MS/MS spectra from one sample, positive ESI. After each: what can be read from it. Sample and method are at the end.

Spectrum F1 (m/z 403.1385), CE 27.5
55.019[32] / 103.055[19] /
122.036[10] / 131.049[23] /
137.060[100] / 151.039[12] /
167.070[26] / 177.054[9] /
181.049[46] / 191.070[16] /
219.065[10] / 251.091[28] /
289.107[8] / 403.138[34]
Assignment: Likely formula C21H22O8 ([M+H]+, ion C21H23O8+). Confidence 0.92.
Fragment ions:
403.138 precursor
289.107 C16H17O5+
251.091 C13H15O5+
219.065 C12H11O4+
191.070 C11H11O3+
181.049 C9H9O4+
177.054 C10H9O3+
167.070 C9H11O3+
151.039 C8H7O3+
137.060 C8H9O2+
131.049 C9H7O+
103.055 C8H7+
55.019 C3H3O+

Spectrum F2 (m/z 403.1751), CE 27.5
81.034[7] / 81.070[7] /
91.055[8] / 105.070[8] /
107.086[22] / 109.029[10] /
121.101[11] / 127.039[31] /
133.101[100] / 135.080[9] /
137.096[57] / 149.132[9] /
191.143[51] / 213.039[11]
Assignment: Likely formula C22H26O7 ([M+H]+, ion C22H27O7+). Confidence 0.81.
Fragment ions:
213.039 C9H9O6+
191.143 C13H19O+
149.132 C11H17+
137.096 C9H13O+
135.080 C9H11O+
133.101 C10H13+
127.039 C6H7O3+
121.101 C9H13+
109.029 C6H5O2+
107.086 C8H11+
105.070 C8H9+
91.055 C7H7+
81.070 C6H9+
81.034 C5H5O+

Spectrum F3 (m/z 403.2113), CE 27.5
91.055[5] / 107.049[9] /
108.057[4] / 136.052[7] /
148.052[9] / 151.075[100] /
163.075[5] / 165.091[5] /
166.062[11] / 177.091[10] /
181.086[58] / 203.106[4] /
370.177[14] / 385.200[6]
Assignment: Composition C23H31O6+; not identified further. Confidence 1.00.
Fragment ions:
385.200 C23H29O5+ loss of H2O
370.177 C22H26O5+•
203.106 C13H15O2+
181.086 C10H13O3+
177.091 C11H13O2+
166.062 C9H10O3+•
165.091 C10H13O2+
163.075 C10H11O2+
151.075 C9H11O2+
107.049 C7H7O+
91.055 C7H7+

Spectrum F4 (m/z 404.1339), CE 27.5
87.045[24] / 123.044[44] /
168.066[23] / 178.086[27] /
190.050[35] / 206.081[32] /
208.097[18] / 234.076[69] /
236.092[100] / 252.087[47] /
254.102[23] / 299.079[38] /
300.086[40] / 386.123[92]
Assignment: Likely formula C20H21NO8 ([M+H]+, ion C20H22NO8+). Confidence 0.87.
Fragment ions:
386.123 C20H20NO7+ loss of H2O
300.086 C16H14NO5+
299.079 C16H13NO5+•
254.102 C12H16NO5+
252.087 C12H14NO5+
236.092 C12H14NO4+
234.076 C12H12NO4+
208.097 C11H14NO3+
206.081 C11H12NO3+
190.050 C10H8NO3+
178.086 C10H12NO2+
168.066 C8H10NO3+
123.044 C7H7O2+
87.045 C4H7O2+

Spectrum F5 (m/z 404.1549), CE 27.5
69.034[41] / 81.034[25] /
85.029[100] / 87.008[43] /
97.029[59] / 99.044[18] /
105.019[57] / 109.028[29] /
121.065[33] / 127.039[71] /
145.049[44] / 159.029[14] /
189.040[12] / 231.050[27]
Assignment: Level 3: related to the [M+NH4]+ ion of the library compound, Cc1cc(OC2OC(COC(=O)CC(=O)O)C(O)C(O)C2O)c(C(C)C)cc1O, with -C2H4 (-28.0313 Da). Formula C17H22O10, [M+NH4]+. The link is tentative.
Fragment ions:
231.050 C9H11O7+
189.040 C7H9O6+
159.029 C6H7O5+
145.049 C6H9O4+
127.039 C6H7O3+
121.065 C8H9O+
109.028 C6H5O2+
105.019 C3H5O4+
99.044 C5H7O2+
97.029 C5H5O2+
87.008 C3H3O3+
85.029 C4H5O2+
81.034 C5H5O+
69.034 C4H5O+

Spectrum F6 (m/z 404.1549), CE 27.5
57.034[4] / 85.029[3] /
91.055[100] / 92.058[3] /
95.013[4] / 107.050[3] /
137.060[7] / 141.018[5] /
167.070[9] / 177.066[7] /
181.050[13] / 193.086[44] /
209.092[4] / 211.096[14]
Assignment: Likely formula C17H22O10 ([M+NH4]+, ion C17H26NO10+). Class: Organooxygen compounds. Confidence 0.96.
Fragment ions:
211.096 C11H15O4+
193.086 C11H13O3+
181.050 C9H9O4+
167.070 C9H11O3+
141.018 C6H5O4+
137.060 C8H9O2+
91.055 C7H7+
Structure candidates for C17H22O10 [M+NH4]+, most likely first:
7% O=C(Cc1ccccc1)OCC(CO)OC1OC(C(=O)O)C(O)C(O)C1O (in silico)
4% O=C(Cc1ccccc1)OCC(O)COC1OC(C(=O)O)C(O)C(O)C1O (in silico)
89% something else

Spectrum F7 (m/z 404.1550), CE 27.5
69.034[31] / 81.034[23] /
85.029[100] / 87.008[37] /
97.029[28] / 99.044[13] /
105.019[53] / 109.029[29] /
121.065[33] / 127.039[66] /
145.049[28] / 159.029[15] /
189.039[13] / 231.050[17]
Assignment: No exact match. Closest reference: a known compound, Cc1cc(OC2OC(COC(=O)CC(=O)O)C(O)C(O)C2O)c(C(C)C)cc1O ([M+NH4]+ 432.1864), shifted by -28.0313 (-C2H4). Ion C17H26NO10+, neutral C17H22O10.
Fragment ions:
231.050 C9H11O7+
189.039 C7H9O6+
159.029 C6H7O5+
145.049 C6H9O4+
127.039 C6H7O3+
121.065 C8H9O+
109.029 C6H5O2+
105.019 C3H5O4+
99.044 C5H7O2+
97.029 C5H5O2+
87.008 C3H3O3+
85.029 C4H5O2+
81.034 C5H5O+
69.034 C4H5O+

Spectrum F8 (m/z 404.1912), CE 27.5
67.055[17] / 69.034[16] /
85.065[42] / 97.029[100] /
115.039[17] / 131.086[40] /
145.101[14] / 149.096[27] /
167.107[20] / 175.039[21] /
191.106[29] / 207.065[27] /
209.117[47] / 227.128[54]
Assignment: Likely formula C18H26O9 ([M+NH4]+, ion C18H30NO9+). Class: Fatty Acyls. Confidence 0.98.
Fragment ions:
227.128 C12H19O4+
209.117 C12H17O3+
207.065 C11H11O4+
191.106 C12H15O2+
175.039 C10H7O3+
167.107 C10H15O2+
149.096 C10H13O+
145.101 C11H13+
131.086 C10H11+
115.039 C5H7O3+
97.029 C5H5O2+
85.065 C5H9O+
69.034 C4H5O+
67.055 C5H7+

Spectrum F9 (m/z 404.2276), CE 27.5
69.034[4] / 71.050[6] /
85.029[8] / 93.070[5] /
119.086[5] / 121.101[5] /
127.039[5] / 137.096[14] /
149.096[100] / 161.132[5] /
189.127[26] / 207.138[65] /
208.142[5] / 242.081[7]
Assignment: Likely formula C19H30O8 ([M+NH4]+, ion C19H34NO8+). Class: Prenol lipids. Confidence 0.99.
Fragment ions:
207.138 C13H19O2+
189.127 C13H17O+
161.132 C12H17+
149.096 C10H13O+
137.096 C9H13O+
127.039 C6H7O3+
121.101 C9H13+
119.086 C9H11+
93.070 C7H9+
85.029 C4H5O2+
71.050 C4H7O+
69.034 C4H5O+

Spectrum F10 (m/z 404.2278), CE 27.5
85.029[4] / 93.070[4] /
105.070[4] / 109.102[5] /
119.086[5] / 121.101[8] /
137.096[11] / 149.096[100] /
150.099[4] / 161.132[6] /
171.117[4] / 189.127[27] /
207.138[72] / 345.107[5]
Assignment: Likely formula C19H30O8 ([M+NH4]+, ion C19H34NO8+). Class: Prenol lipids. Confidence 0.99.
Fragment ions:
207.138 C13H19O2+
189.127 C13H17O+
161.132 C12H17+
149.096 C10H13O+
137.096 C9H13O+
121.101 C9H13+
119.086 C9H11+
109.102 C8H13+
105.070 C8H9+
93.070 C7H9+

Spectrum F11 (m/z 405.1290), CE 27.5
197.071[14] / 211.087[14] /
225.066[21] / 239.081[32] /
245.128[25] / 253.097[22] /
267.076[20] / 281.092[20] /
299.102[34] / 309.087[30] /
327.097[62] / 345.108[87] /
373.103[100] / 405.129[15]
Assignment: Likely formula C19H20N2O8 ([M+H]+, ion C19H21N2O8+). Confidence 0.81.
Fragment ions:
405.129 precursor
373.103 C18H17N2O7+ loss of CH4O
345.108 C17H17N2O6+ loss of C2H4O2
327.097 C17H15N2O5+ loss of C2H6O3
309.087 C17H13N2O4+ loss of C2H8O4
299.102 C16H15N2O4+
281.092 C16H13N2O3+
267.076 C15H11N2O3+
253.097 C15H13N2O2+
245.128 C14H17N2O2+
239.081 C14H11N2O2+
225.066 C13H9N2O2+
211.087 C13H11N2O+
197.071 C12H9N2O+

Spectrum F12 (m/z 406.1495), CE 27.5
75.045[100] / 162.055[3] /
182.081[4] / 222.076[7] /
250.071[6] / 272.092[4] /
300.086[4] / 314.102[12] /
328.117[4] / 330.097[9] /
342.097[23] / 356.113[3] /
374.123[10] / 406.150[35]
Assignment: Likely formula C20H23NO8 ([M+H]+, ion C20H24NO8+). Confidence 0.92.
Fragment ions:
406.150 precursor
374.123 C19H20NO7+ loss of CH4O
342.097 C18H16NO6+ loss of C2H8O2
330.097 C17H16NO6+ loss of C3H8O2
314.102 C17H16NO5+ loss of C3H8O3
300.086 C16H14NO5+
272.092 C15H14NO4+
250.071 C12H12NO5+
222.076 C11H12NO4+
182.081 C9H12NO3+
75.045 C3H7O2+
